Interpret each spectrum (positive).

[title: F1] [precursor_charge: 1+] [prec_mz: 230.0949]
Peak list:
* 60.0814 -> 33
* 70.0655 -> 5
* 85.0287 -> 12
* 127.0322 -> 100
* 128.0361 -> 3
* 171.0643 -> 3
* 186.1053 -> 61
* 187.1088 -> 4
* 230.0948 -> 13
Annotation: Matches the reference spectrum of Ergothioneine. Formula C9H16N3O2S, ion [M]+, structure C[N+](C)(C)C(Cc1c[nH]c(=S)[nH]1)C(=O)O. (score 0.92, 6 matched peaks). Retention 1.5 min.
Peak formulas, by exact mass: 60.0814 = C3H10N+ protonated trimethylamine; 127.0322 = C5H7N2S+ (loss of C4H9NO2); 186.1053 = C8H16N3S+ (loss of CO2); 230.0948 = C9H16N3O2S+ (precursor)

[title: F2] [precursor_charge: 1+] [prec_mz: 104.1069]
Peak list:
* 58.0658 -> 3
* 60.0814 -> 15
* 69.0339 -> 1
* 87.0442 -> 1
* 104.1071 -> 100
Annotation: Ion formula C5H14NO+; adduct and structure open. May be an in-source fragment. Retention 1.5 min.
Peak formulas, by exact mass: 58.0658 = C3H8N+ (loss of C2H6O); 60.0814 = C3H10N+ (loss of C2H4O); 104.1071 = C5H14NO+ (precursor)

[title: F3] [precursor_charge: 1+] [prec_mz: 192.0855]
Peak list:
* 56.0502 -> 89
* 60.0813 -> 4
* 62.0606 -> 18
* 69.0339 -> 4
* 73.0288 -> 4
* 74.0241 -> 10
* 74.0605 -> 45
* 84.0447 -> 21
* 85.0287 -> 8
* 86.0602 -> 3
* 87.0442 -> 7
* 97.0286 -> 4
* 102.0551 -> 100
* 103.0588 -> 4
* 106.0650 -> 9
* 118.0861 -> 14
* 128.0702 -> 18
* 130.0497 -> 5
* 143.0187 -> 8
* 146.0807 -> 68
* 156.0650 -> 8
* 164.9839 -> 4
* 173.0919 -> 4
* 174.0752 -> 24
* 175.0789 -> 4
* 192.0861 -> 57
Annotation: Likely formula C7H13NO5 ([M+H]+, ion C7H14NO5+). Class: Carboxylic acids and derivatives. Retention 1.5 min.
Chance of each structure for C7H13NO5 [M+H]+: 2-amino-4-(2-hydroxypropanoyloxy)butanoic acid, CC(O)C(=O)OCCC(N)C(=O)O 8%; NC(CCOCCC(=O)O)C(=O)O (in silico) 6%; other 86%
Peak formulas, by exact mass: 56.0502 = C3H6N+ (loss of C4H8O5); 62.0606 = C2H8NO+ (loss of C5H6O4); 69.0339 = C4H5O+ (loss of C3H9NO4); 74.0241 = C2H4NO2+ (loss of C5H10O3); 74.0605 = C3H8NO+ (loss of C4H6O4); 84.0447 = C4H6NO+ (loss of C3H8O4); 85.0287 = C4H5O2+ (loss of C3H9NO3); 87.0442 = C4H7O2+ (loss of C3H7NO3); 102.0551 = C4H8NO2+ (loss of C3H6O3); 118.0861 = C5H12NO2+ (loss of C2H2O3); 128.0702 = C6H10NO2+ (loss of CH2O2 + H2O); 130.0497 = C5H8NO3+ (loss of C2H6O2); 146.0807 = C6H12NO3+ (loss of CH2O2); 156.0650 = C7H10NO3+ (loss of 2 H2O); 174.0752 = C7H12NO4+ (loss of H2O); 192.0861 = C7H14NO5+ (precursor)

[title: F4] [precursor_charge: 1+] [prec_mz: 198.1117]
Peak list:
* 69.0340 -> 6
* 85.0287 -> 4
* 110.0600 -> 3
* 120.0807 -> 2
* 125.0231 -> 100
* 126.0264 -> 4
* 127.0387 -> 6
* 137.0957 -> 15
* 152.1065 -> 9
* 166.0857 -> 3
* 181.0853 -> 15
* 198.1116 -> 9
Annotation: Ion formula C10H16NO3+; adduct and structure open. Retention 1.6 min.
Peak formulas, by exact mass: 69.0340 = C4H5O+ (loss of C6H11NO2); 125.0231 = C6H5O3+ (loss of C4H11N); 127.0387 = C6H7O3+ (loss of C4H9N); 137.0957 = C9H13O+ (loss of CH3NO2); 152.1065 = C9H14NO+ (loss of CH2O2); 181.0853 = C10H13O3+ (loss of NH3); 198.1116 = C10H16NO3+ (precursor)

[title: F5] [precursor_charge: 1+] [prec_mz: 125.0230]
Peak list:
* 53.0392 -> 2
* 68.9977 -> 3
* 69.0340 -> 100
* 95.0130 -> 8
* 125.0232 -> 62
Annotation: Ion formula C6H5O3+; adduct and structure open. May be an in-source fragment. Retention 1.6 min.
Peak formulas, by exact mass: 69.0340 = C4H5O+ (loss of C2O2); 95.0130 = C5H3O2+ (loss of CH2O); 125.0232 = C6H5O3+ (precursor)

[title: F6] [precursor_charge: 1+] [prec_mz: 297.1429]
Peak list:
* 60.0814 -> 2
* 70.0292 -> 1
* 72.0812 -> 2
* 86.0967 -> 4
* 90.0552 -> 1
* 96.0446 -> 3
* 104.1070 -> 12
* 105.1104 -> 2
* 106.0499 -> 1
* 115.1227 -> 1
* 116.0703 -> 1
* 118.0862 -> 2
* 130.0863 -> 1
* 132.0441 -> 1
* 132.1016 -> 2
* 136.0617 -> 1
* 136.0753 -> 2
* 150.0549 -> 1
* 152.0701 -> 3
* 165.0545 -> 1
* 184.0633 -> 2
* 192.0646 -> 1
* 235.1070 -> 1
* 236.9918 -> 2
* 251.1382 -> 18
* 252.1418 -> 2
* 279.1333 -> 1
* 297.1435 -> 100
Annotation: Ion formula probably C14H21N2O5+. Class: Carboxylic acids and derivatives. Retention 1.7 min.
Peak formulas, by exact mass: 60.0814 = C3H10N+; 70.0292 = C3H4NO+; 72.0812 = C4H10N+; 86.0967 = C5H12N+; 90.0552 = C3H8NO2+; 96.0446 = C5H6NO+; 104.1070 = C5H14NO+ (loss of C9H7NO4); 106.0499 = C3H8NO3+ (loss of C11H13NO2); 115.1227 = C6H15N2+ (loss of C8H6O5); 116.0703 = C5H10NO2+ (loss of C9H11NO3); 118.0862 = C5H12NO2+ (loss of C9H9NO3); 130.0863 = C6H12NO2+ (loss of C8H9NO3); 132.0441 = C8H6NO+ (loss of C6H15NO4); 132.1016 = C6H14NO2+ (loss of C8H7NO3); 136.0753 = C8H10NO+ (loss of C6H11NO4); 150.0549 = C8H8NO2+ (loss of C6H13NO3); 152.0701 = C8H10NO2+ (loss of C6H11NO3); 165.0545 = C9H9O3+ (loss of C5H12N2O2); 192.0646 = C10H10NO3+ (loss of C4H11NO2); 235.1070 = C12H15N2O3+ (loss of C2H6O2); 251.1382 = C13H19N2O3+ (loss of CH2O2); 279.1333 = C14H19N2O4+ (loss of H2O); 297.1435 = C14H21N2O5+ (precursor)

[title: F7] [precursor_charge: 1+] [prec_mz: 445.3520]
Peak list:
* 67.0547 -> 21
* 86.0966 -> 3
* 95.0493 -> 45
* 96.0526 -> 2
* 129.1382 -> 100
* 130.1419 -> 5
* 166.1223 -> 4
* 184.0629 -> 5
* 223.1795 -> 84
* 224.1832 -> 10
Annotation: Ion formula C26H45N4O2+; adduct and structure open. Retention 1.7 min.
Peak formulas, by exact mass: 67.0547 = C5H7+; 95.0493 = C6H7O+; 129.1382 = C7H17N2+; 166.1223 = C10H16NO+; 223.1795 = C13H23N2O+

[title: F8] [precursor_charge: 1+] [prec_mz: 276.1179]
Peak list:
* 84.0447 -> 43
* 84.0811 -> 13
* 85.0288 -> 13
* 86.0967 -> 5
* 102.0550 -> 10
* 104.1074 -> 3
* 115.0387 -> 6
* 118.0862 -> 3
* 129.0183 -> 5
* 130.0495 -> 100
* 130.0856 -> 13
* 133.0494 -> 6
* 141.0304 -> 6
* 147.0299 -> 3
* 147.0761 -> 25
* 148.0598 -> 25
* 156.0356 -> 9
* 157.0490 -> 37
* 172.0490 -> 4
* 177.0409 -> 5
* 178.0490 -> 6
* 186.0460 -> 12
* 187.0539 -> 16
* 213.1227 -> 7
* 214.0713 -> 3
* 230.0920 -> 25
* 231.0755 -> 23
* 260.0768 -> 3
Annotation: Ion formula C10H18N3O6+; adduct and structure open. Retention 1.8 min.
Peak formulas, by exact mass: 84.0447 = C4H6NO+ (loss of C6H12N2O5); 84.0811 = C5H10N+ (loss of C5H8N2O6); 85.0288 = C4H5O2+ (loss of C6H13N3O4); 86.0967 = C5H12N+ (loss of C5H6N2O6); 102.0550 = C4H8NO2+ (loss of C6H10N2O4); 115.0387 = C5H7O3+ (loss of C5H11N3O3); 129.0183 = C5H5O4+ (loss of C5H13N3O2); 130.0495 = C5H8NO3+ (loss of C5H10N2O3); 130.0856 = C6H12NO2+ (loss of C4H6N2O4); 133.0494 = C5H9O4+ (loss of C5H9N3O2); 147.0761 = C5H11N2O3+ (loss of C5H7NO3); 148.0598 = C5H10NO4+ (loss of C5H8N2O2); 157.0490 = C7H9O4+ (loss of C3H9N3O2); 178.0490 = C9H8NO3+ (loss of CH10N2O3)

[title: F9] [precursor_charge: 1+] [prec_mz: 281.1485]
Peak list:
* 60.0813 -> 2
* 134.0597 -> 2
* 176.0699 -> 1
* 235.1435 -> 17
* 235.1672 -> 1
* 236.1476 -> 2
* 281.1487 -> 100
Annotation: Ion formula probably C14H21N2O4+. Retention 1.8 min.
Peak formulas, by exact mass: 60.0813 = C3H10N+; 134.0597 = C8H8NO+ (loss of C6H13NO3); 176.0699 = C10H10NO2+ (loss of C4H11NO2); 235.1435 = C13H19N2O2+ (loss of CH2O2); 281.1487 = C14H21N2O4+ (precursor)

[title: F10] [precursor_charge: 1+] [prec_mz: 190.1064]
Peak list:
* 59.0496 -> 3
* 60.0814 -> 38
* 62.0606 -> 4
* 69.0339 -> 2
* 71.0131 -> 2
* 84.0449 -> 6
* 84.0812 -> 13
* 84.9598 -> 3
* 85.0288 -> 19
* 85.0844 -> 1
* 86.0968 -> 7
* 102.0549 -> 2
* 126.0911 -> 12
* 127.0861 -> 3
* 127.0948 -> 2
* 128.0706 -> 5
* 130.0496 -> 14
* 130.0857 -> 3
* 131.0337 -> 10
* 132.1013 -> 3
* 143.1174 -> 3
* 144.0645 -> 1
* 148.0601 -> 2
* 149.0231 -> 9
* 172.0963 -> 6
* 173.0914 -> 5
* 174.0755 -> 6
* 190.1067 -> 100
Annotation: Ion formula C8H16NO4+; adduct and structure open. Retention 1.8 min.
Peak formulas, by exact mass: 59.0496 = C3H7O+ (loss of C5H9NO3); 60.0814 = C3H10N+ (loss of C5H6O4); 62.0606 = C2H8NO+ (loss of C6H8O3); 69.0339 = C4H5O+ (loss of C4H11NO3); 71.0131 = C3H3O2+ (loss of C5H13NO2); 84.0449 = C4H6NO+ (loss of C4H10O3); 84.0812 = C5H10N+ (loss of C3H6O4); 85.0288 = C4H5O2+ (loss of C4H11NO2); 86.0968 = C5H12N+ (loss of C3H4O4); 102.0549 = C4H8NO2+ (loss of C4H8O2); 126.0911 = C7H12NO+ (loss of CH2O2 + H2O); 128.0706 = C6H10NO2+ (loss of C2H6O2); 130.0496 = C5H8NO3+ (loss of C3H8O); 130.0857 = C6H12NO2+ (loss of C2H4O2); 131.0337 = C5H7O4+ (loss of C3H9N); 132.1013 = C6H14NO2+ (loss of C2H2O2); 148.0601 = C5H10NO4+ (loss of C3H6); 172.0963 = C8H14NO3+ (loss of H2O); 174.0755 = C7H12NO4+ (loss of CH4); 190.1067 = C8H16NO4+ (precursor)

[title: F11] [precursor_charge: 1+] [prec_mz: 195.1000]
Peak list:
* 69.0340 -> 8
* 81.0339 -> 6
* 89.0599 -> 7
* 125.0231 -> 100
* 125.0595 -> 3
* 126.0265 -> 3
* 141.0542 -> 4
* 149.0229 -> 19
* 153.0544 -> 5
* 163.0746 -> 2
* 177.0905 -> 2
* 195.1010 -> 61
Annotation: Ion formula C11H15O3+; adduct and structure open. Retention 1.9 min.
Peak formulas, by exact mass: 69.0340 = C4H5O+ (loss of C7H10O2); 81.0339 = C5H5O+ (loss of C6H10O2); 125.0231 = C6H5O3+ (loss of C5H10); 141.0542 = C7H9O3+ (loss of C4H6); 153.0544 = C8H9O3+ (loss of C3H6); 195.1010 = C11H15O3+ (precursor)

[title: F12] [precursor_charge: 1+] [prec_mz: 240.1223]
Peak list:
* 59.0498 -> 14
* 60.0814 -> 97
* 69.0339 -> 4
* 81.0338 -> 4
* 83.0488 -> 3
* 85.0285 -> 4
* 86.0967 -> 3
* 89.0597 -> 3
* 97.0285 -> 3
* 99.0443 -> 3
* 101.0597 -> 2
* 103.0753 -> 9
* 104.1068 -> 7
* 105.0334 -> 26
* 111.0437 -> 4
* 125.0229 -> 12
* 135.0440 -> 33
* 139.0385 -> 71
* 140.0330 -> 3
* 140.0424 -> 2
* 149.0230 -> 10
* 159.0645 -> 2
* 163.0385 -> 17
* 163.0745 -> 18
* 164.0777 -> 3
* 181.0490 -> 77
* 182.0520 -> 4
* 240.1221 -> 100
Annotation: Ion formula C12H18NO4+; adduct and structure open. Retention 1.9 min.
Chance of each structure for C12H17NO4 [M]+: 3-(3,4-dihydroxyphenyl)-2-(trimethylazaniumyl)propanoate, C[N+](C)(C)C(Cc1ccc(O)c(O)c1)C(=O)[O-] 40%; other 60%
Peak formulas, by exact mass: 59.0498 = C3H7O+ (loss of C9H11NO3); 60.0814 = C3H10N+ (loss of C9H8O4); 69.0339 = C4H5O+ (loss of C8H13NO3); 85.0285 = C4H5O2+ (loss of C8H13NO2); 103.0753 = C5H11O2+ (loss of C7H7NO2); 104.1068 = C5H14NO+ (loss of C7H4O3); 105.0334 = C7H5O+ (loss of C5H13NO3); 111.0437 = C6H7O2+ (loss of C6H11NO2); 125.0229 = C6H5O3+ (loss of C6H13NO); 135.0440 = C8H7O2+ (loss of C4H11NO2); 139.0385 = C7H7O3+ (loss of C5H11NO); 163.0385 = C9H7O3+ (loss of C3H11NO); 163.0745 = C10H11O2+ (loss of C2H7NO2); 181.0490 = C9H9O4+ (loss of C3H9N); 240.1221 = C12H18NO4+ (precursor)

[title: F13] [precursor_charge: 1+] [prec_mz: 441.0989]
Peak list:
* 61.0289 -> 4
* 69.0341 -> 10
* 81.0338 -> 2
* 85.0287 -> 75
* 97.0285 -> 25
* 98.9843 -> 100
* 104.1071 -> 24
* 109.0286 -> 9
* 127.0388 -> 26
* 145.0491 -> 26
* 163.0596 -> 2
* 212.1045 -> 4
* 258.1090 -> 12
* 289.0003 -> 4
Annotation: Likely formula C12H25O15P ([M+H]+, ion C12H26O15P+). Retention 1.9 min.
Peak formulas, by exact mass: 69.0341 = C4H5O+; 85.0287 = C4H5O2+; 97.0285 = C5H5O2+; 98.9843 = H4O4P+; 109.0286 = C6H5O2+; 127.0388 = C6H7O3+; 145.0491 = C6H9O4+

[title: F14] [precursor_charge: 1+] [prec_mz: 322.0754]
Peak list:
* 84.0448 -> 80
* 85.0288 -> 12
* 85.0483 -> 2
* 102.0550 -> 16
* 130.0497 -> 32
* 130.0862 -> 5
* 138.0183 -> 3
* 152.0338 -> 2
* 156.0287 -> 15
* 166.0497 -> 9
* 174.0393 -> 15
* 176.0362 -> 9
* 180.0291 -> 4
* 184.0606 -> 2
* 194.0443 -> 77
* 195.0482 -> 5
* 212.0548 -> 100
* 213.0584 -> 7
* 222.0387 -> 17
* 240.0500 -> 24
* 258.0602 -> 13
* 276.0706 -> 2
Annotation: Likely formula C11H15NO10 ([M+H]+, ion C11H16NO10+). Retention 2.1 min.
Chance of each structure for C11H15NO10 [M+H]+: O=C(O)CCC(NC(=O)CC(O)(CC(=O)O)C(=O)O)C(=O)O 30%; O=C(O)CCC(NC(=O)C(O)(CC(=O)O)CC(=O)O)C(=O)O 23%; NC(CCC(=O)O)C(=O)OC(CC(=O)O)(CC(=O)O)C(=O)O 5%; other 42%
Peak formulas, by exact mass: 84.0448 = C4H6NO+; 85.0288 = C4H5O2+; 102.0550 = C4H8NO2+; 130.0497 = C5H8NO3+ (loss of C6H8O7); 130.0862 = C6H12NO2+ (loss of C5H4O8); 156.0287 = C6H6NO4+ (loss of C5H10O6); 166.0497 = C8H8NO3+ (loss of C3H8O7); 174.0393 = C6H8NO5+ (loss of C5H8O5); 194.0443 = C9H8NO4+ (loss of C2H8O6); 212.0548 = C9H10NO5+ (loss of C2H6O5); 222.0387 = C10H8NO5+ (loss of CH8O5); 240.0500 = C10H10NO6+ (loss of CH6O4); 258.0602 = C10H12NO7+ (loss of CH2O2 + H2O)

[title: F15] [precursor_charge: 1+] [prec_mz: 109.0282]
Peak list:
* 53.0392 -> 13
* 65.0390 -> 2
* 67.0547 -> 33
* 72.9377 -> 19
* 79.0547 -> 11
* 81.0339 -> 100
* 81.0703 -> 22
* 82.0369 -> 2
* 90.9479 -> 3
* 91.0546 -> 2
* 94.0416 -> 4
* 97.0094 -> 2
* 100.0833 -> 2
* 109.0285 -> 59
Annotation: Ion formula C6H5O2+; adduct and structure open. Retention 2.1 min.
Chance of each structure: 1,4-benzoquinone, O=C1C=CC(=O)C=C1 as [M+H]+ 45%; 1,2-Benzoquinone, O=C1C=CC=CC1=O as [M+H]+ 16%; Pyrogallol, Oc1cccc(O)c1O as [M+H-H2O]+ 4%; Hydroxyquinol, Oc1ccc(O)c(O)c1 as [M+H-H2O]+ 4%; other 31%
Peak formulas, by exact mass: 53.0392 = C4H5+ (loss of C2O2); 81.0339 = C5H5O+ (loss of CO); 109.0285 = C6H5O2+ (precursor)

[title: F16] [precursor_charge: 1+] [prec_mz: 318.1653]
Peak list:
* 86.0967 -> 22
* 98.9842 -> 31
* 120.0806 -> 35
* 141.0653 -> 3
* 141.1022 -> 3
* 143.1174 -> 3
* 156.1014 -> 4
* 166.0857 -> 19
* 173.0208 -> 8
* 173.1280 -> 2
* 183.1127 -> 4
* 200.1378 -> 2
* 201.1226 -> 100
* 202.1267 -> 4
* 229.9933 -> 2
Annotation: Likely formula C13H23N3O6 ([M+H]+, ion C13H24N3O6+). Retention 2.1 min.
Chance of each structure for C13H23N3O6 [M+H]+: Asp-Ile-Ala, CCC(C)C(NC(=O)C(N)CC(=O)O)C(=O)NC(C)C(=O)O 8%; Leu-Asp-Ala, CC(C)CC(N)C(=O)NC(CC(=O)O)C(=O)NC(C)C(=O)O 5%; other 87%
Peak formulas, by exact mass: 86.0967 = C5H12N+; 120.0806 = C8H10N+ (loss of C5H14N2O6); 166.0857 = C9H12NO2+ (loss of C4H12N2O4); 201.1226 = C9H17N2O3+ (loss of C4H7NO3)

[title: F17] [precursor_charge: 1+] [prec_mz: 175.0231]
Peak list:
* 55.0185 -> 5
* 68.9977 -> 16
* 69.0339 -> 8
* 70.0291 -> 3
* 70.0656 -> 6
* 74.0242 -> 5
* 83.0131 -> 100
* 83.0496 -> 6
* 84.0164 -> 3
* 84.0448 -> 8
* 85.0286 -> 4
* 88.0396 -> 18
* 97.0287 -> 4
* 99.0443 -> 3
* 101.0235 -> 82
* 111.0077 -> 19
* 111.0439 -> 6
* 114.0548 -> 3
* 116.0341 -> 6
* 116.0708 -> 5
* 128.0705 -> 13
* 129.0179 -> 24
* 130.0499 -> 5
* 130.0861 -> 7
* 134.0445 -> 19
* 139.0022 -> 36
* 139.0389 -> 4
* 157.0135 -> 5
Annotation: Ion formula C6H7O6+; adduct and structure open. Retention 2.2 min.
Peak formulas, by exact mass: 55.0185 = C3H3O+ (loss of C3H4O5); 68.9977 = C3HO2+ (loss of C3H6O4); 69.0339 = C4H5O+ (loss of C2H2O5); 83.0131 = C4H3O2+ (loss of C2H4O4); 97.0287 = C5H5O2+ (loss of CH2O4); 101.0235 = C4H5O3+ (loss of C2H2O3); 111.0077 = C5H3O3+ (loss of CH2O2 + H2O); 129.0179 = C5H5O4+ (loss of CH2O2); 157.0135 = C6H5O5+ (loss of H2O)

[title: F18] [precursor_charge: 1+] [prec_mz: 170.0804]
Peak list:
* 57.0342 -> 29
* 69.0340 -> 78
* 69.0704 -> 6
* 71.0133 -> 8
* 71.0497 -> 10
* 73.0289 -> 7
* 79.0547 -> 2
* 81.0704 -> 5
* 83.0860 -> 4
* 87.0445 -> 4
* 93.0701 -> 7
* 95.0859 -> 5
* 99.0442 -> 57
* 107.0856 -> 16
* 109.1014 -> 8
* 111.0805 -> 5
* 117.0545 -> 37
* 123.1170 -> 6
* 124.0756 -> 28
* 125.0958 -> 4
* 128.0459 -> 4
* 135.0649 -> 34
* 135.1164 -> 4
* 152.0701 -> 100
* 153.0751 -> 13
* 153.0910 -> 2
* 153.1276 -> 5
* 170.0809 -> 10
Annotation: Likely formula C8H11NO3 ([M+H]+, ion C8H12NO3+). Retention 2.2 min.
Peak formulas, by exact mass: 57.0342 = C3H5O+ (loss of C5H7NO2); 69.0340 = C4H5O+ (loss of C4H7NO2); 69.0704 = C5H9+ (loss of C3H3NO3); 71.0133 = C3H3O2+ (loss of C5H9NO); 71.0497 = C4H7O+ (loss of C4H5NO2); 73.0289 = C3H5O2+ (loss of C5H7NO); 81.0704 = C6H9+ (loss of C2H3NO3); 87.0445 = C4H7O2+ (loss of C4H5NO); 93.0701 = C7H9+ (loss of CH3NO3); 95.0859 = C7H11+ (loss of CHNO3); 99.0442 = C5H7O2+ (loss of C3H5NO); 111.0805 = C7H11O+ (loss of CHNO2); 117.0545 = C5H9O3+ (loss of C3H3N); 124.0756 = C7H10NO+ (loss of CH2O2); 152.0701 = C8H10NO2+ (loss of H2O); 170.0809 = C8H12NO3+ (precursor)

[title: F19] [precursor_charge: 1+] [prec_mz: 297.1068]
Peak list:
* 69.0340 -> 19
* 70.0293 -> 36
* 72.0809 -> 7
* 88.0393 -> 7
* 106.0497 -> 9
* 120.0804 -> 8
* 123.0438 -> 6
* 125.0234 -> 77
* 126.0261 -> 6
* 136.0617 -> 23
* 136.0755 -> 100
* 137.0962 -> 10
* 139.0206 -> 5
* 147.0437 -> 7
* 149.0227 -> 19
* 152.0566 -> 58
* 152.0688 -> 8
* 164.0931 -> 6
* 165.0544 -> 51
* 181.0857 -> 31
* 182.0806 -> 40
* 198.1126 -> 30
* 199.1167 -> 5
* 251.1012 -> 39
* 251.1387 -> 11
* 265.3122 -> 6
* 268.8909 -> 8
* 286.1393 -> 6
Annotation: Likely formula C13H16N2O6 ([M+H]+, ion C13H17N2O6+). Retention 2.2 min.
Chance of each structure for C13H16N2O6 [M+H]+: NC(CC(=O)NC(Cc1ccc(O)cc1)C(=O)O)C(=O)O 35%; Aspartyltyrosine, NC(CC(=O)O)C(=O)NC(Cc1ccc(O)cc1)C(=O)O 19%; other 46%
Peak formulas, by exact mass: 69.0340 = C4H5O+; 70.0293 = C3H4NO+; 72.0809 = C4H10N+; 88.0393 = C3H6NO2+; 106.0497 = C3H8NO3+ (loss of C10H9NO3); 120.0804 = C8H10N+ (loss of C5H7NO6); 123.0438 = C7H7O2+ (loss of C6H10N2O4); 125.0234 = C6H5O3+ (loss of C7H12N2O3); 136.0755 = C8H10NO+ (loss of C5H7NO5); 137.0962 = C9H13O+ (loss of C4H4N2O5); 147.0437 = C9H7O2+ (loss of C4H10N2O4); 149.0227 = C8H5O3+ (loss of C5H12N2O3); 165.0544 = C9H9O3+ (loss of C4H8N2O3); 181.0857 = C10H13O3+ (loss of C3H4N2O3); 182.0806 = C9H12NO3+ (loss of C4H5NO3); 198.1126 = C10H16NO3+ (loss of C3HNO3); 251.1012 = C12H15N2O4+ (loss of CH2O2)

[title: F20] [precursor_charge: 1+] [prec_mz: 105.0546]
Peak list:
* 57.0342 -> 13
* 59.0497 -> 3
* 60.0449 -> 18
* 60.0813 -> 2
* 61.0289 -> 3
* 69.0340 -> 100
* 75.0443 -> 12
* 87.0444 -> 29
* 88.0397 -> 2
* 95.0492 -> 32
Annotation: Likely formula C4H8O3 ([M+H]+, ion C4H9O3+). Retention 2.2 min.
Peak formulas, by exact mass: 57.0342 = C3H5O+ (loss of CH4O2); 69.0340 = C4H5O+ (loss of 2 H2O); 75.0443 = C3H7O2+ (loss of CH2O); 87.0444 = C4H7O2+ (loss of H2O)

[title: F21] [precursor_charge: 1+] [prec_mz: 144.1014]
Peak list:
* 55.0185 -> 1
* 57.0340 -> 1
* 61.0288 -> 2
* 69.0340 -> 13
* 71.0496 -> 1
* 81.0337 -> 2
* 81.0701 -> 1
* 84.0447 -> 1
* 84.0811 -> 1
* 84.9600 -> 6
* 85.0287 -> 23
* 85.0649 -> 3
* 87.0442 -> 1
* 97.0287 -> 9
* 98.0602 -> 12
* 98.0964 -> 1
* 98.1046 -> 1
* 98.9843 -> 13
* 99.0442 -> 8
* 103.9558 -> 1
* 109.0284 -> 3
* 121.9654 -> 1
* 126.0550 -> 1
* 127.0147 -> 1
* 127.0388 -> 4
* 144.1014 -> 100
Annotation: Ion formula C7H14NO2+; adduct and structure open. Retention 2.2 min.
Peak formulas, by exact mass: 57.0340 = C3H5O+ (loss of C4H9NO); 61.0288 = C2H5O2+ (loss of C5H9N); 69.0340 = C4H5O+ (loss of C3H9NO); 71.0496 = C4H7O+ (loss of C3H7NO); 81.0337 = C5H5O+ (loss of C2H9NO); 85.0287 = C4H5O2+ (loss of C3H9N); 85.0649 = C5H9O+ (loss of C2H5NO); 98.0602 = C5H8NO+ (loss of C2H6O); 98.0964 = C6H12N+ (loss of CH2O2); 99.0442 = C5H7O2+ (loss of C2H7N); 144.1014 = C7H14NO2+ (precursor)

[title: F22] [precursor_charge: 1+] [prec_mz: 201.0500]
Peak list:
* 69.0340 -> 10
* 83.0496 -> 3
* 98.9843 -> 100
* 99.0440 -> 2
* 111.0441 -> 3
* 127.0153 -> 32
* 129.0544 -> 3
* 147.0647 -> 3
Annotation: Not annotated. Retention 2.3 min.

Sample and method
Listed for the study as a whole: Bacteria, Fungi
Instrument: Q Exactive Plus
Study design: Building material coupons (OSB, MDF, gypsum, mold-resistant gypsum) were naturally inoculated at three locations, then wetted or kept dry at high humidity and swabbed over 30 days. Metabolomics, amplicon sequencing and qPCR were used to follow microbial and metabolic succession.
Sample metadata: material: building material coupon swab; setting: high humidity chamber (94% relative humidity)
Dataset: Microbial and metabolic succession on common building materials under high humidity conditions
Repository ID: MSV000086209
